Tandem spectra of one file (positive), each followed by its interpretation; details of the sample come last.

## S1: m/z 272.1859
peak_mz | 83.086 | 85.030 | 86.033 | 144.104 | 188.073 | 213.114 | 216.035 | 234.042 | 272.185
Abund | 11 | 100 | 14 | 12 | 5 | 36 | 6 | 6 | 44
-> Lipid: CAR 7:1 (C14H25NO4, [M+H]+). Eluted at 3.4 min.
Peak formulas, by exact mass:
  83.086 = C6H11+ (loss of C8H15NO4)
  85.030 = C4H5O2+ (loss of C10H21NO2)
  213.114 = C11H17O4+ (loss of C3H9N)
  272.185 = C14H26NO4+ (precursor)

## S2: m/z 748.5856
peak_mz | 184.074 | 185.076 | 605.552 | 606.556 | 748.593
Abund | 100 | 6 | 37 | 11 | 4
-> C41H83NO8P+; most likely C41H82NO8P as [M+H]+. No structure assigned. Class: Glycerophospholipids. Confidence 0.97. Eluted at 9.4 min.
Peak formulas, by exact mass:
  184.074 = C5H15NO4P+
  605.552 = C39H73O4+ (loss of C2H10NO4P)
  748.593 = C41H83NO8P+ (precursor)

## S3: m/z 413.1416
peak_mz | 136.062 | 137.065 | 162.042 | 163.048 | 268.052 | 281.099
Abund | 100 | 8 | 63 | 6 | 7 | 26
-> N6-Threonylcarbamoyladenosine, C15H20N6O8, [M+H]+, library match (level 2). SMILES CC(O)C(NC(=O)Nc1ncnc2c1ncn2C1OC(CO)C(O)C1O)C(=O)O. Eluted at 2.2 min.
Peak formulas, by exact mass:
  162.042 = C6H4N5O+
  281.099 = C9H17N2O8+ (loss of C6H4N4)

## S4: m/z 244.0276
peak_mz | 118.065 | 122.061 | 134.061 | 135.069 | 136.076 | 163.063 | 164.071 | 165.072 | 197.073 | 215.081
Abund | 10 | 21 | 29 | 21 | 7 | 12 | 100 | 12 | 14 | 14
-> C9H10NO5S+; most likely C9H9NO5S as [M+H]+. No structure assigned. Confidence 0.99. Eluted at 2.0 min.
Peak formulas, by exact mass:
  118.065 = C8H8N+ (loss of CH2O5S)
  122.061 = C7H8NO+ (loss of C2H2O4S)
  134.061 = C8H8NO+ (loss of CH2O4S)
  135.069 = C8H9NO+•
  136.076 = C8H10NO+ (loss of CO4S)
  163.063 = C9H9NO2+•
  164.071 = C9H10NO2+ (loss of SO3)
Chance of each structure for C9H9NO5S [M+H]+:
  O=C1CCc2cc(OS(=O)(=O)O)ccc2N1 (in silico) 20%
  none of these 80%

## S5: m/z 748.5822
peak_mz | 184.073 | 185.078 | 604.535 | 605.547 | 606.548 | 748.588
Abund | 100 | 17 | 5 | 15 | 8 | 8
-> [M+H]+ of PC 33:0, C41H82NO8P (rule-based lipid annotation). Eluted at 10.0 min.
Peak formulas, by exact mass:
  184.073 = C5H15NO4P+
  604.535 = C38H70NO4+ (loss of C3H13O4P)
  606.548 = C38H72NO4+ (loss of C3H11O4P)
  748.588 = C41H83NO8P+ (precursor)

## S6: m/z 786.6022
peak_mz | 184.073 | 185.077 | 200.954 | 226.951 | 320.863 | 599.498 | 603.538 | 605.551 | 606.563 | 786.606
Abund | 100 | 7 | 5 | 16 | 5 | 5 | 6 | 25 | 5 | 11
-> Ion formula C44H85NO8P+; adduct and structure open. Class: Glycerophospholipids. Confidence 0.98. Eluted at 13.1 min.
Peak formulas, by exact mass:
  184.073 = C9H12O4+•
  603.538 = C39H71O4+ (loss of C5H14NO4P)
  605.551 = C39H73O4+ (loss of C5H12NO4P)
  786.606 = C44H85NO8P+ (precursor)

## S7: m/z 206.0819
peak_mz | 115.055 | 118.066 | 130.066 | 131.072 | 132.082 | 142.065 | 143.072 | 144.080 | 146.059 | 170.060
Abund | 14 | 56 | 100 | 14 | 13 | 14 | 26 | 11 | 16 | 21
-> [M+H]+, C11H11NO3, O=C(O)C(O)Cc1c[nH]c2ccccc12, Indolelactic acid [level 2]. Eluted at 3.4 min.
Peak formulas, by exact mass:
  115.055 = C9H7+ (loss of C2H5NO3)
  118.066 = C8H8N+ (loss of C3H4O3)
  130.066 = C9H8N+ indolylmethyl (quinolinium)
  132.082 = C9H10N+ (loss of C2H2O3)
  170.060 = C11H8NO+ (loss of 2 H2O)

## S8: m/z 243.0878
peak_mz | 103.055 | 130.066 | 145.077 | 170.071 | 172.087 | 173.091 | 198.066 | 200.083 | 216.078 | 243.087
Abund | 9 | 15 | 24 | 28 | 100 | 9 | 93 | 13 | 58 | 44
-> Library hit: lumichrome; C12H10N4O2; [M+H]+; Cc1cc2nc3[nH]c(=O)[nH]c(=O)c3nc2cc1C. Eluted at 4.0 min.
Peak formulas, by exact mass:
  103.055 = C8H7+ (loss of C4H4N4O2)
  130.066 = C9H8N+ (loss of C3H3N3O2)
  145.077 = C9H9N2+ (loss of C3H2N2O2)
  170.071 = C10H8N3+ (loss of C2H3NO2)
  172.087 = C10H10N3+ (loss of C2HNO2)
  198.066 = C11H8N3O+ (loss of CH3NO)
  200.083 = C11H10N3O+ (loss of HNCO)
  216.078 = C11H10N3O2+ (loss of HCN)
  243.087 = C12H11N4O2+ (precursor)

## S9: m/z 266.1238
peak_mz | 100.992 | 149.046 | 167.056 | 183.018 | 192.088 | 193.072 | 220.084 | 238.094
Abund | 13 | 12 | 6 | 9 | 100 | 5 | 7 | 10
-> C11H16N5O3+; most likely C11H15N5O3 as [M+H]+. No structure assigned. Confidence 0.95. Eluted at 1.9 min.
Peak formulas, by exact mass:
  149.046 = C6H5N4O+ (loss of C5H11NO2)
  192.088 = C8H10N5O+ (loss of C3H6O2)
  193.072 = C8H9N4O2+ (loss of C3H7NO)
  220.084 = C9H10N5O2+ (loss of C2H6O)
  238.094 = C9H12N5O3+ (loss of C2H4)

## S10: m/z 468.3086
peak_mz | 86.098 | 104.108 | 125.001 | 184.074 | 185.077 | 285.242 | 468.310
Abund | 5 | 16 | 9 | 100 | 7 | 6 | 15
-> Lipid: LPC 14:0 (C22H46NO7P, [M+H]+). Eluted at 6.4 min.
Peak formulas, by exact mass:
  104.108 = C5H14NO+
  125.001 = C2H6O4P+
  184.074 = C5H15NO4P+
  285.242 = C17H33O3+ (loss of C5H14NO4P)
  468.310 = C22H47NO7P+ (precursor)

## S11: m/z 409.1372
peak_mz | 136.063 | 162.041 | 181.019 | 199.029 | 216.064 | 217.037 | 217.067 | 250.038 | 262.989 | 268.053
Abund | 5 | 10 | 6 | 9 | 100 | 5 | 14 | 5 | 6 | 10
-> Ion formula C20H22N2NaO6+; adduct and structure open. Another ion of the same compound would help confirm this. Confidence 0.92. Eluted at 2.1 min.
Peak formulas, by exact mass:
  162.041 = C5H8NO5+
  216.064 = C10H11NNaO3+ (loss of C10H11NO3)

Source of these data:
Source given for the study: food metagenome
Instrument: maXis
Preparation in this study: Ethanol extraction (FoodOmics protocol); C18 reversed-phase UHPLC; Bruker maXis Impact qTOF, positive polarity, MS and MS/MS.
Study design: Food and beverage samples (tea, coffee, tomato, meat, milk and yogurt) were profiled by untargeted LC-MS/MS as part of a FoodOmics class project. The design is mainly a survey of food types, with some time-course tomato samples.
Method: C18 reversed-phase UHPLC, maXis Impact, positive mode
Material: yogurt
Extract: ethanol
Data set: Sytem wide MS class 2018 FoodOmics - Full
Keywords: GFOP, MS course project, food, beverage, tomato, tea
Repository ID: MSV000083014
